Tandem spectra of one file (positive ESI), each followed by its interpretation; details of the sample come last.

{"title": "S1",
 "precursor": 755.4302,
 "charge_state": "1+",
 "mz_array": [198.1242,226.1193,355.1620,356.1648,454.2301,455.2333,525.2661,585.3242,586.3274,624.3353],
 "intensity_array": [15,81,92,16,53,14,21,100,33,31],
 "ann": ["C9H16N3O2+","C10H16N3O3+","","","","","C20H39N5O11+•","C26H45N6O9+ loss of C8H14N2O2","","C28H46N7O9+ loss of C6H13NO2"]}
Interpretation: Likely formula C34H58N8O11 ([M+H]+, ion C34H59N8O11+). tR 4.2 min.

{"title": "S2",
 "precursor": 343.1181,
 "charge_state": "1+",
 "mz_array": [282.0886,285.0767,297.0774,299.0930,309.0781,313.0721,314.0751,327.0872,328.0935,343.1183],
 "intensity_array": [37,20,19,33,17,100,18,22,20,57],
 "ann": ["C17H14O4+•","C16H13O5+ loss of C3H6O","C17H13O5+ loss of C2H6O","C17H15O5+ loss of C2H4O","","C17H13O6+ loss of C2H6","","C18H15O6+ loss of CH4","","C19H19O6+ precursor"]}
Interpretation: C19H18O6, seen as [M+H]+. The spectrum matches Scutellarein tetramethyl ether, COc1ccc(-c2cc(=O)c3c(OC)c(OC)c(OC)cc3o2)cc1 (MSI level 2). tR 6.0 min.

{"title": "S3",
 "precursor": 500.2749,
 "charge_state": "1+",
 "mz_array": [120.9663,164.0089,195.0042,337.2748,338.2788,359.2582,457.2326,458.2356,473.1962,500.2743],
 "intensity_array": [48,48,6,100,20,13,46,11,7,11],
 "ann": ["","C2H8NNaO4P+","C3H9NaO6P+","C21H37O3+ loss of C2H7NNaO4P","","","C21H39NaO7P+ loss of C2H5N","","","C23H44NNaO7P+ precursor"]}
Interpretation: [M+Na]+ of LPE 18:2, C23H44NO7P. tR 6.8 min.

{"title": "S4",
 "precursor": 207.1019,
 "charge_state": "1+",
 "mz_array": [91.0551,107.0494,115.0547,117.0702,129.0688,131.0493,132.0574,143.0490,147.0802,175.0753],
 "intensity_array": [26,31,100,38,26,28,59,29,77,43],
 "ann": ["C7H7+ loss of C5H8O3","C7H7O+ loss of C5H8O2","C9H7+ loss of C3H8O3","C9H9+ loss of C3H6O3","","C9H7O+ loss of C3H8O2","C9H8O+•","C10H7O+ loss of C2H8O2","C10H11O+ loss of C2H4O2","C11H11O2+ loss of CH4O"]}
Interpretation: Ion formula C12H15O3+; adduct and structure open. tR 5.8 min.
Chance of each structure for C12H14O3 [M+H]+: 0.07 1,3-dimethoxy-5,6-dihydronaphthalen-2-ol, COc1cc2c(c(OC)c1O)C=CCC2 | 0.05 4-[(1E)-buta-1,3-dienyl]-2,6-dimethoxyphenol, C=CC=Cc1cc(OC)c(O)c(OC)c1 | 0.88 other

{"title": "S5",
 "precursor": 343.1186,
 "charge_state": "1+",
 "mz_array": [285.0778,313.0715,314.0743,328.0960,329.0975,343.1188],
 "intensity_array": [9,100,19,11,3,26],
 "ann": ["","C17H13O6+ loss of C2H6","","C18H16O6+•","","C19H19O6+ precursor"]}
Interpretation: Neutral formula C19H18O6 ([M+H]+); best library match 6-Demethoxytangeretin, SMILES COc1ccc(-c2cc(=O)c3c(OC)cc(OC)c(OC)c3o2)cc1. tR 5.7 min.

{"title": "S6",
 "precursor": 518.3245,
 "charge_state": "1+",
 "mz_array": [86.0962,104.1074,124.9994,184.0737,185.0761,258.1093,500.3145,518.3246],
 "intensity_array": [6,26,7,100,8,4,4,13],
 "ann": ["C5H12N+","C5H14NO+","C2H6O4P+","C5H15NO4P+","","","","C26H49NO7P+ precursor"]}
Interpretation: Level 3: LPC 18:3 | C26H48NO7P | [M+H]+. tR 6.6 min.

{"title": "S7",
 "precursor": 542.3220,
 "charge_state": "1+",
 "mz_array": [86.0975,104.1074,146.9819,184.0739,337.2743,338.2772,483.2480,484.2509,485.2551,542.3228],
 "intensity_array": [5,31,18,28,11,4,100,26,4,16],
 "ann": ["C5H12N+","C5H14NO+","C2H5NaO4P+","","C21H37O3+","","C23H41NaO7P+ loss of C3H9N","","","C26H50NNaO7P+ precursor"]}
Interpretation: Likely formula C26H50NO7P ([M+Na]+, ion C26H50NNaO7P+). Class: Glycerophospholipids. tR 6.9 min.

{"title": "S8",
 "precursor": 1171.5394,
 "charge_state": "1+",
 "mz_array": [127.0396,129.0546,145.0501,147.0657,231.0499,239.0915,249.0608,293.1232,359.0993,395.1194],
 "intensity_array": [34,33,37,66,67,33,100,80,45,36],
 "ann": ["C6H7O3+","C6H9O3+","C6H9O4+","C6H11O4+","C9H11O7+","C12H15O5+","C9H13O8+","C12H21O8+","C15H19O10+","C15H23O12+"]}
Interpretation: Ion formula C53H87O28+; adduct and structure open. Class: Prenol lipids. tR 5.2 min.

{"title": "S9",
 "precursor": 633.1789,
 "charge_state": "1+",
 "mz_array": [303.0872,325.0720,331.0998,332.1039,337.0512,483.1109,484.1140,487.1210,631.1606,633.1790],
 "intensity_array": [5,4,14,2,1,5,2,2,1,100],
 "ann": ["","C18H13O6+","C12H20NaO9+","","","C19H24NaO13+ loss of C9H10O2","","C22H24NaO11+ loss of C6H10O4","","C28H34NaO15+ precursor"]}
Interpretation: [M+Na]+ of C28H34O15. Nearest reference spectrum Hesperidin, c1(O)cc(C2CC(=O)c3c(O)cc(OC4OC(COC5OC(C)C(O)C(O)C5O)C(O)C(O)C4O)cc3O2)ccc1OC; the fit is partial, so an isomer is as likely. tR 4.3 min.

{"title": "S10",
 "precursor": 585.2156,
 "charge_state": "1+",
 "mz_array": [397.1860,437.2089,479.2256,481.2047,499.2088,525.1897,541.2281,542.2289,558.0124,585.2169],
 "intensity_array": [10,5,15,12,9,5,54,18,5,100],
 "ann": ["C20H29O8+ loss of C5H9NaO6","","C23H36NaO9+ loss of C2H2O5","C22H34NaO10+ loss of C3H4O4","","","C24H38NaO12+ loss of CO2","","","C25H38NaO14+ precursor"]}
Interpretation: Likely formula C25H38O14 ([M+Na]+, ion C25H38NaO14+). tR 4.8 min.

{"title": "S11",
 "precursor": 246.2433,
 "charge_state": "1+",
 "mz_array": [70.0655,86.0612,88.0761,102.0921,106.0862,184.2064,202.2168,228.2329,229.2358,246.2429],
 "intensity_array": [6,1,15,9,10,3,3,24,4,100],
 "ann": ["","","","","","C12H26N+ loss of C2H6O2","C12H28NO+ loss of C2H4O","C14H30NO+ loss of H2O","","C14H32NO2+ precursor"]}
Interpretation: Ion formula C14H32NO2+; adduct and structure open. tR 5.2 min.

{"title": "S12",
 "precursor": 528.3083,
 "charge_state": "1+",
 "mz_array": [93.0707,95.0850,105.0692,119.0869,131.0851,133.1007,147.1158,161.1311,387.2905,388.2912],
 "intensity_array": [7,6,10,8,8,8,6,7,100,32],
 "ann": ["C7H9+","C7H11+","C8H9+","","C10H11+","C10H13+","","","C25H39O3+ loss of C2H8NO4P",""]}
Interpretation: [M+H]+ of LPE 22:5, C27H46NO7P (rule-based lipid annotation). tR 6.9 min.

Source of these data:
Source given for the study: food metagenome
Instrument: maXis
Preparation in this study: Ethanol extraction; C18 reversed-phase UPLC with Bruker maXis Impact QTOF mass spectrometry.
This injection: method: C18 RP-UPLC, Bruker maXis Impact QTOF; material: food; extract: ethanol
Dataset: ONR - Human Diet - QTOF
